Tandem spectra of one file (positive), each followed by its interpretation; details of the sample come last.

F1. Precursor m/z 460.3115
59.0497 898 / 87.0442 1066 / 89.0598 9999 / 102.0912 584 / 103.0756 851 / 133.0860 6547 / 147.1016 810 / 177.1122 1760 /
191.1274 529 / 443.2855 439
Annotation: Assigned ions: 133.0860 C6H13O3+, 89.0598 C4H9O2+. Ion C20H46NO10+, likely [M+NH4]+ of C20H42O10; structure open. Class: Organooxygen compounds. Confidence 0.97. Eluted at 131 s.

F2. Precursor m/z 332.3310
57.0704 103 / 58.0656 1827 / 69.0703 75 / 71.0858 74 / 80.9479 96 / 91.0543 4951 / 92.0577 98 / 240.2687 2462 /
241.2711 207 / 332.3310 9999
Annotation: Assigned ions: 240.2687 C16H34N+, 91.0543 C7H7+. Ion formula C23H42N+; adduct and structure open. Class: Benzene and substituted derivatives. Confidence 1.00. Eluted at 291 s.

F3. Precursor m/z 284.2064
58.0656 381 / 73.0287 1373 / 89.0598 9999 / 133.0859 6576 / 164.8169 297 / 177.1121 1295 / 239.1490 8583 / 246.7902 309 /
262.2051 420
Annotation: Assigned ions: 239.1490 C10H23O6+, 89.0598 C4H9O2+. Ion C12H30NO6+, likely [M+NH4]+ of C12H26O6; structure open. Class: Organooxygen compounds. Confidence 0.92. Eluted at 44 s.
Candidates for C12H26O6 [M+NH4]+, with the chance of each: 3,6,9,12,15-Pentaoxaheptadecan-1-ol, CCOCCOCCOCCOCCOCCO (54%); none of these (46%)

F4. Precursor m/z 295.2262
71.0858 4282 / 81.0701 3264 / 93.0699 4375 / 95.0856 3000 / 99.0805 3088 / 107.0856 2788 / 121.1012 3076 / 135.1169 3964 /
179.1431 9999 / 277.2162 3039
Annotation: Fragment formulas: 179.1431 C12H19O+, 135.1169 C10H15+, 99.0805 C6H11O+, 93.0699 C7H9+, 81.0701 C6H9+, 71.0858 C5H11+. FA 18:3;O, C18H30O3, [M+H]+ (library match). Compound class: fatty acid. Eluted at 269 s.

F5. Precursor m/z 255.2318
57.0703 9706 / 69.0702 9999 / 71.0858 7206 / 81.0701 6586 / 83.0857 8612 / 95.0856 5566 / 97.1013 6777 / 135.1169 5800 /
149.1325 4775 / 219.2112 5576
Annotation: Peaks explained: 83.0857 C6H11+, 71.0858 C5H11+, 69.0702 C5H9+, 57.0703 C4H9+. Ion formula C16H31O2+; adduct and structure open. Class: Fatty Acyls. Confidence 1.00. Eluted at 282 s.

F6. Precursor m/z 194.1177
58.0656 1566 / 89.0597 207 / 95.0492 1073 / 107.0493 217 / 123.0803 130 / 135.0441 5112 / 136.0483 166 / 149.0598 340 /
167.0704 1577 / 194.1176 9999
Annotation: Fragments: 135.0441 C8H7O2+, 95.0492 C6H7O+, 58.0656 C3H8N+. Ion formula C11H16NO2+; adduct and structure open. Confidence 0.97. Eluted at 236 s.

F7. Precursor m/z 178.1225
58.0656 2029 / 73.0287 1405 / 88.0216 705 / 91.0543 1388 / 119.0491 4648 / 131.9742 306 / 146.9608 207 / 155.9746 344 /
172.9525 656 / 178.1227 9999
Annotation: Peaks explained: 119.0491 C8H7O+, 91.0543 C7H7+, 58.0656 C3H8N+. Ion formula C11H16NO+; adduct and structure open. Confidence 1.00. Eluted at 90 s.
Candidates for C11H16NO [M]+, with the chance of each: trimethyl(phenacyl)azanium, C[N+](C)(C)CC(=O)c1ccccc1 (40%); (2-formylphenyl)methyl-trimethylazanium, C[N+](C)(C)Cc1ccccc1C=O (14%); (3-formylphenyl)methyl-trimethylazanium, C[N+](C)(C)Cc1cccc(C=O)c1 (10%); (4-formylphenyl)methyl-trimethylazanium, C[N+](C)(C)Cc1ccc(C=O)cc1 (3%); none of these (33%)

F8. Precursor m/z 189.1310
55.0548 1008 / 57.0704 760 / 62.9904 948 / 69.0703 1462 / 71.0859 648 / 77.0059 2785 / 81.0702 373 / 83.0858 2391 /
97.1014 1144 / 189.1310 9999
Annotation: Fragment formulas: 97.1014 C7H13+, 83.0858 C6H11+, 77.0059 C2H5OS+, 69.0703 C5H9+. Ion C10H21OS+, likely [M+H]+ of C10H20OS; structure open. Confidence 0.91. Eluted at 187 s.

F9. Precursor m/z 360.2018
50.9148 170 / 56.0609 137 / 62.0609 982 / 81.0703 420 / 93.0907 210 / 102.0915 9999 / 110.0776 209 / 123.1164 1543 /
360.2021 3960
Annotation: Fragment formulas: 123.1164 C9H15+, 102.0915 C5H12NO+, 81.0703 C6H9+, 62.0609 C2H8NO+. Ion C17H30NO7+, likely [M+H]+ of C17H29NO7; structure open. Confidence 0.91. Eluted at 69 s.
Candidates for C17H29NO7 [M+H]+, with the chance of each: CC1(C)CC(OC(=O)CC(CC(=O)O)C(=O)O)CC(C)(C)N1CCO (in silico) (13%); none of these (87%)

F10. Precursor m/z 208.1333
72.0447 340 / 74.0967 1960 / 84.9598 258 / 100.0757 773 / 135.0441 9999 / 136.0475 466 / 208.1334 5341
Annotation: Peaks explained: 135.0441 C8H7O2+, 100.0757 C5H10NO+, 74.0967 C4H12N+. Ion formula C12H18NO2+; adduct and structure open. Confidence 1.00. Eluted at 158 s.

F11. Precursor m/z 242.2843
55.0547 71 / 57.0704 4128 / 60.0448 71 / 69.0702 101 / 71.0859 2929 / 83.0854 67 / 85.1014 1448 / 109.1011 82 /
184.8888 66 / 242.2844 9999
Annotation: Ion formula C16H36N+; adduct and structure open. Class: Organonitrogen compounds. Confidence 1.00. Eluted at 283 s.

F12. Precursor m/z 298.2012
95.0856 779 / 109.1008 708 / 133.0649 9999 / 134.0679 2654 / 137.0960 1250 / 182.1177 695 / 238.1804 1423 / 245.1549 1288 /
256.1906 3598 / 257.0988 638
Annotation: Fragment formulas: 256.1906 C14H26NO3+, 238.1804 C14H24NO2+, 133.0649 C9H9O+. Ion formula C16H28NO4+; adduct and structure open. Confidence 0.99. Eluted at 201 s.

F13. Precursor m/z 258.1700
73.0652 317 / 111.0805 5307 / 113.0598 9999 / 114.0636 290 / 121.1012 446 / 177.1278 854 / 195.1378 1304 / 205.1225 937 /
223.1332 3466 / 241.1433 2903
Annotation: Assigned ions: 113.0598 C6H9O2+, 111.0805 C7H11O+. Ion formula C13H24NO4+; adduct and structure open. Class: Lactones. Confidence 1.00. Eluted at 161 s.

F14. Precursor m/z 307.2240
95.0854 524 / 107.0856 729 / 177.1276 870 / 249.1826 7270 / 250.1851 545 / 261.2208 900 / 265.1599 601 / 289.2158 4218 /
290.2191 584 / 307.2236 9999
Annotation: Ion formula C17H32NaO3+; adduct and structure open. Another ion of the same compound would help confirm this. Confidence 0.98. Eluted at 229 s.

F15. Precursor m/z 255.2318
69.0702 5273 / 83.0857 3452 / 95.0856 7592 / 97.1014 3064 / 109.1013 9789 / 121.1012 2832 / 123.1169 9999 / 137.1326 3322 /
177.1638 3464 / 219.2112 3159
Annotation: Main product ions: 177.1638 C13H21+, 123.1169 C9H15+, 109.1013 C8H13+, 95.0856 C7H11+, 83.0857 C6H11+, 69.0702 C5H9+. Ion formula C16H31O2+; adduct and structure open. Confidence 1.00. Eluted at 267 s.

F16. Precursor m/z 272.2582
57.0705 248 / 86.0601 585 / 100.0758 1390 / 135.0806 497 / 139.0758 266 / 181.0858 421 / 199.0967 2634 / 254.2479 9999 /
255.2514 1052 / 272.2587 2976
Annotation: Assigned ions: 254.2479 C16H32NO+, 100.0758 C5H10NO+, 86.0601 C4H8NO+. Ion C16H34NO2+, likely [M+H]+ of C16H33NO2; structure open. Confidence 0.95. Eluted at 216 s.

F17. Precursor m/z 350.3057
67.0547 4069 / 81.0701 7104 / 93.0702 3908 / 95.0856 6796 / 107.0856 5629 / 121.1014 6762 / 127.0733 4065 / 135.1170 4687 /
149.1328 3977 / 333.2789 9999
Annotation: Assigned ions: 333.2789 C22H37O2+, 121.1014 C9H13+, 95.0856 C7H11+, 81.0701 C6H9+. Ion formula C22H40NO2+; adduct and structure open. Confidence 1.00. Eluted at 249 s.

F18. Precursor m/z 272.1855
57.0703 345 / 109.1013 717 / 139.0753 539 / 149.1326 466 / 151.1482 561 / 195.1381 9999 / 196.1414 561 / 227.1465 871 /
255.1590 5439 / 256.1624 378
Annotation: Assigned ions: 255.1590 C14H23O4+, 195.1381 C12H19O2+, 151.1482 C11H19+, 149.1326 C11H17+, 139.0753 C8H11O2+, 109.1013 C8H13+. Ion formula C14H26NO4+; adduct and structure open. Confidence 1.00. Eluted at 203 s.

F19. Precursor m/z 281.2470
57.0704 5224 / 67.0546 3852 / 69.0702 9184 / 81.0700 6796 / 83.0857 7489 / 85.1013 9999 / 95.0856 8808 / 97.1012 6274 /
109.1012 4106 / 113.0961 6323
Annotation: Assigned ions: 85.1013 C6H13+, 69.0702 C5H9+. Ion formula C18H33O2+; adduct and structure open. Class: Fatty Acyls. Confidence 1.00. Eluted at 292 s.

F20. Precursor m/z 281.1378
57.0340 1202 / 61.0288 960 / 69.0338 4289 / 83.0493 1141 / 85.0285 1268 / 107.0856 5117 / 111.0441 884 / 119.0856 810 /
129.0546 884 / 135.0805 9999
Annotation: Fragments: 135.0805 C9H11O+, 107.0856 C8H11+, 69.0338 C4H5O+. Ion formula C15H21O5+; adduct and structure open. Confidence 1.00. Eluted at 231 s.
Candidates for C15H22O6 [M+H-H2O]+, with the chance of each: Cc1ccc(C2OC(CO)C(O)C(C(O)CO)O2)cc1C (27%); Cc1ccc(C2OCC(O)C(C(O)C(O)CO)O2)cc1C (9%); Cc1ccc(C2OCC(O)C(C(O)C(O)CO)O2)c(C)c1 (7%); none of these (57%)

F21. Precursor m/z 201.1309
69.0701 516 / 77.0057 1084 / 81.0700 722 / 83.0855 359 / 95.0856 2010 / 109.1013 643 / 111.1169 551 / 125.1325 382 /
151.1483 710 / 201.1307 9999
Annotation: Ion formula C11H21OS+; adduct and structure open. Confidence 0.99. Eluted at 171 s.

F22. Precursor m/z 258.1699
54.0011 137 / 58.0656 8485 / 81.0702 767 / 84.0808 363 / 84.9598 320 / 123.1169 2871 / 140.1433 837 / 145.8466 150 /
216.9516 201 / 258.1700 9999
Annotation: Main product ions: 140.1433 C9H18N+, 123.1169 C9H15+, 81.0702 C6H9+, 58.0656 C3H8N+. Ion C13H24NO4+, likely [M+H]+ of C13H23NO4; structure open. Confidence 0.99. Eluted at 50 s.
Candidates for C13H23NO4 [M+H]+, with the chance of each: 4-oxo-4-(2,2,6,6-tetramethylpiperidin-4-yl)oxybutanoic acid, CC1(C)CC(OC(=O)CCC(=O)O)CC(C)(C)N1 (39%); COC(=O)CC(=O)OC1CC(C)(C)NC(C)(C)C1 (7%); none of these (54%)

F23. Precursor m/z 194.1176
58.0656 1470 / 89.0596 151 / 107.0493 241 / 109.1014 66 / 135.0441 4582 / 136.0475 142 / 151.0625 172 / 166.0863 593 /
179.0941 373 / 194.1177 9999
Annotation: Ion C11H16NO2+, likely [M]+ of C11H16NO2; structure open. Confidence 0.86. Eluted at 223 s.
Candidates for C11H16NO2 [M]+, with the chance of each: (4-carboxyphenyl)methyl-trimethylazanium, C[N+](C)(C)Cc1ccc(C(=O)O)cc1 (57%); (3-carboxyphenyl)methyl-trimethylazanium, C[N+](C)(C)Cc1cccc(C(=O)O)c1 (6%); none of these (37%)

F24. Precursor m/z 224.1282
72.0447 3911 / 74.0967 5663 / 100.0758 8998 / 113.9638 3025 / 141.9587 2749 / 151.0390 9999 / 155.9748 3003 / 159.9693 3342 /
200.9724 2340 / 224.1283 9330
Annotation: Assigned ions: 151.0390 C8H7O3+, 100.0758 C5H10NO+, 74.0967 C4H12N+, 72.0447 C3H6NO+. Ion formula C12H18NO3+; adduct and structure open. Confidence 1.00. Eluted at 116 s.

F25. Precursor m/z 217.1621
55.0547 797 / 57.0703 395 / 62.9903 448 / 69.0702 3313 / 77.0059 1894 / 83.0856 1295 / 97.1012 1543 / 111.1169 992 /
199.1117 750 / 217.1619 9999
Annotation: Fragment formulas: 111.1169 C8H15+, 97.1012 C7H13+, 83.0856 C6H11+, 77.0059 C2H5OS+, 69.0702 C5H9+, 55.0547 C4H7+. Ion C12H25OS+, likely [M+H]+ of C12H24OS; structure open. Confidence 0.90. Eluted at 231 s.
Candidates for C12H24OS [M+H]+, with the chance of each: CCCCCCCCCCCC=S=O (in silico) (10%); none of these (90%)

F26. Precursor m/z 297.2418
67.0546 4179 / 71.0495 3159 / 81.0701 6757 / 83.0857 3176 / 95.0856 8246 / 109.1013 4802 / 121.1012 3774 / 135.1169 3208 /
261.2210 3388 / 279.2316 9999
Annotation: Ion formula C18H33O3+; adduct and structure open. Confidence 1.00. Eluted at 233 s.

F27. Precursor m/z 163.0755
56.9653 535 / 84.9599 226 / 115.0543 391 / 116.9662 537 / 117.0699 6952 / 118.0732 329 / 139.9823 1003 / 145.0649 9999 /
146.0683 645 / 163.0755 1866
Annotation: Main product ions: 145.0649 C10H9O+, 117.0699 C9H9+. Ion C10H11O2+, likely [M+H]+ of C10H10O2; structure open. Confidence 0.97. Eluted at 176 s.

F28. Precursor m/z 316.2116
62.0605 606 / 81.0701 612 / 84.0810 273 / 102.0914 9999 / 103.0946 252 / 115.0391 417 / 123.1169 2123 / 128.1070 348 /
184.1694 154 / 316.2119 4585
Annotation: Fragments: 123.1169 C9H15+, 102.0914 C5H12NO+, 81.0701 C6H9+, 62.0605 C2H8NO+. Ion C16H30NO5+, likely [M+H]+ of C16H29NO5; structure open. Class: Fatty Acyls. Confidence 0.91. Eluted at 96 s.
Candidates for C16H29NO5 [M+H]+, with the chance of each: COC(=O)CCC(=O)OCCN1C(C)(C)CC(O)CC1(C)C (11%); CC1(C)CC(OC(=O)CCCC(=O)O)CC(C)(C)N1CCO (in silico) (3%); COC(=O)CCC(=O)OC1CC(C)(C)N(CCO)C(C)(C)C1 (in silico) (3%); none of these (83%)

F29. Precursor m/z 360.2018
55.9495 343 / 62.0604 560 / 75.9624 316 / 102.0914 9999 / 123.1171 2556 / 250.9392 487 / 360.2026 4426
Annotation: Ion C17H30NO7+, likely [M+H]+ of C17H29NO7; structure open. Confidence 0.90. Eluted at 58 s.
Candidates for C17H29NO7 [M+H]+, with the chance of each: CC1(C)CC(OC(=O)CC(CC(=O)O)C(=O)O)CC(C)(C)N1CCO (in silico) (13%); none of these (87%)

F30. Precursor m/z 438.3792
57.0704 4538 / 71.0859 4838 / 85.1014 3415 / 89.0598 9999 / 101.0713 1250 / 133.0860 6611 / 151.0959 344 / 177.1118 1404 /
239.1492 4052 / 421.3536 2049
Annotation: Fragment formulas: 71.0859 C5H11+, 57.0704 C4H9+. Ion C23H52NO6+, likely [M+NH4]+ of C23H48O6; structure open. Class: Organooxygen compounds. Confidence 0.98. Eluted at 297 s.
Candidates for C23H48O6 [M+NH4]+, with the chance of each: 2-[2-[2-[2-(2-tridecoxyethoxy)ethoxy]ethoxy]ethoxy]ethanol, CCCCCCCCCCCCCOCCOCCOCCOCCOCCO (30%); none of these (70%)

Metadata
Source given for the study: environmental samples
Acquired on: Q Exactive
Preparation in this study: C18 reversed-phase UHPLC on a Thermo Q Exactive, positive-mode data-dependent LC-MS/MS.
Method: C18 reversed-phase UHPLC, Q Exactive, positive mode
Dataset: EMP 500 Metabolomics
MassIVE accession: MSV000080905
